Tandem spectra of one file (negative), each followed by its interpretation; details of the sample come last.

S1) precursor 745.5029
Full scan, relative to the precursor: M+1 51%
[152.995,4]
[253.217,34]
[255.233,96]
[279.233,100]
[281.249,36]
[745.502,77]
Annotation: [M-H]- of PG 34:2, C40H75O10P (rule-based lipid annotation). Only the total of carbons and double bonds is known. Eluted at 427 s. CE 25.

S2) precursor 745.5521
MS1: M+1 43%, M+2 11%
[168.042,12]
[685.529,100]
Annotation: [M+HCOO]- of SM 34:2;O2, C39H77N2O6P. Confidence 0.95. Eluted at 439 s. CE 25.

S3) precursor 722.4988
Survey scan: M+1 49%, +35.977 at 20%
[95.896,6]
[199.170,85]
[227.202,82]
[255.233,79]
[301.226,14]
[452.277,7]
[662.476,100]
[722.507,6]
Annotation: Fragments are those of a phosphatidylcholine. Mass fits PC 28:0, C36H72NO8P, as [M+HCOO]-. Eluted at 434 s. CE 25.

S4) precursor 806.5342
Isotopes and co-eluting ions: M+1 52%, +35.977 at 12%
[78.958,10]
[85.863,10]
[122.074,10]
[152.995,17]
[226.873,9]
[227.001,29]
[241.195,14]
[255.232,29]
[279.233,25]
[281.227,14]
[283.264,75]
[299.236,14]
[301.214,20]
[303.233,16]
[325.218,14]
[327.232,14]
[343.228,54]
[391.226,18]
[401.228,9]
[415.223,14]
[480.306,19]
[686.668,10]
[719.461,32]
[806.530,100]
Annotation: C45H77NO9P-; most likely C45H78NO9P as [M-H]-. No structure assigned. Confidence 0.95. Eluted at 417 s. CE 25.

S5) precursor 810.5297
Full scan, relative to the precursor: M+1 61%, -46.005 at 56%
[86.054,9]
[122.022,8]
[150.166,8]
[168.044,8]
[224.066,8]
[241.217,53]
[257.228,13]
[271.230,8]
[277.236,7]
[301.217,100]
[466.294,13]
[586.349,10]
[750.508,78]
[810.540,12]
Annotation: Fragment formulas: 750.508 C42H73NO8P-, 301.217 C20H29O2-, 241.217 C15H29O2-. Fragments are those of a phosphatidylcholine. Mass fits PC 15:0_20:5, C43H76NO8P, as [M+HCOO]-. Chain lengths come from the fragments; sn-positions and double-bond positions are open. Eluted at 435 s. CE 25.

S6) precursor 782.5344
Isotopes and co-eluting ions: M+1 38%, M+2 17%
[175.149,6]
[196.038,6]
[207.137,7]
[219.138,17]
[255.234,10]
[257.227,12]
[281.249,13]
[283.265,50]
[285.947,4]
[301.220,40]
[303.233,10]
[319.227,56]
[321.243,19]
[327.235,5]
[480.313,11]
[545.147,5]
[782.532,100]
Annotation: Peaks explained: 321.243 C20H33O3-, 319.227 C20H31O3-, 283.265 C18H35O2-, 219.138 C14H19O2-. C43H77NO9P-; most likely C43H78NO9P as [M-H]-. No structure assigned. Confidence 0.98. Eluted at 433 s. CE 25.

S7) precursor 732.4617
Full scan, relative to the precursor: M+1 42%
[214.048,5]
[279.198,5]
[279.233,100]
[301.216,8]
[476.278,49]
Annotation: Tentative composition C41H67NO8P-. Confidence 0.55. Eluted at 424 s. CE 25.

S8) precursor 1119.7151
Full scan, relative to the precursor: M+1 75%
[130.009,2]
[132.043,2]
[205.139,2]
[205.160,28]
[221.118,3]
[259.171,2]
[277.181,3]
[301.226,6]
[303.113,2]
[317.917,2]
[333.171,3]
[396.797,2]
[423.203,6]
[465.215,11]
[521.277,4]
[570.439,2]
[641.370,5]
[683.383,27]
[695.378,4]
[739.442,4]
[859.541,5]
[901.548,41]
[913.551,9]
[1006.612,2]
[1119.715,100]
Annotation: Peaks explained: 901.548 C54H77O11-, 205.160 C14H21O-. C69H99O12-; most likely C69H100O12 as [M-H]-. No structure assigned. Likely class: Carboxylic acids and derivatives. Confidence 0.91. Eluted at 449 s. CE 25.
Structure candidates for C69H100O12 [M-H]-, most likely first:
CC(C)(C)c1cc(CCC(=O)OC(OC(=O)CCc2cc(C(C)(C)C)c(O)c(C(C)(C)C)c2)(OC(=O)CCc2cc(C(C)(C)C)c(O)c(C(C)(C)C)c2)OC(=O)CCc2cc(C(C)(C)C)c(O)c(C(C)(C)C)c2)cc(C(C)(C)C)c1O (30%)
CC(C)(C)c1cc(CCC(=O)OCC(COC(=O)CCc2cc(C(C)(C)C)c(O)c(C(C)(C)C)c2)(COC(=O)CCc2cc(C(C)(C)C)c(O)c(C(C)(C)C)c2)COC(=O)CCc2cc(C(C)(C)C)c(O)c(C(C)(C)C)c2)ccc1O (13%)
not listed (57%)

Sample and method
Source: Mus musculus
Acquired on: Thermo Q Exactive Plus Orbitrap
Method: negative mode, reversed phase C18
Treatment: 24 h fasting then N-acetylcysteine
Time: 3 h NAC
Genotype: wild type
Material: liver
Sample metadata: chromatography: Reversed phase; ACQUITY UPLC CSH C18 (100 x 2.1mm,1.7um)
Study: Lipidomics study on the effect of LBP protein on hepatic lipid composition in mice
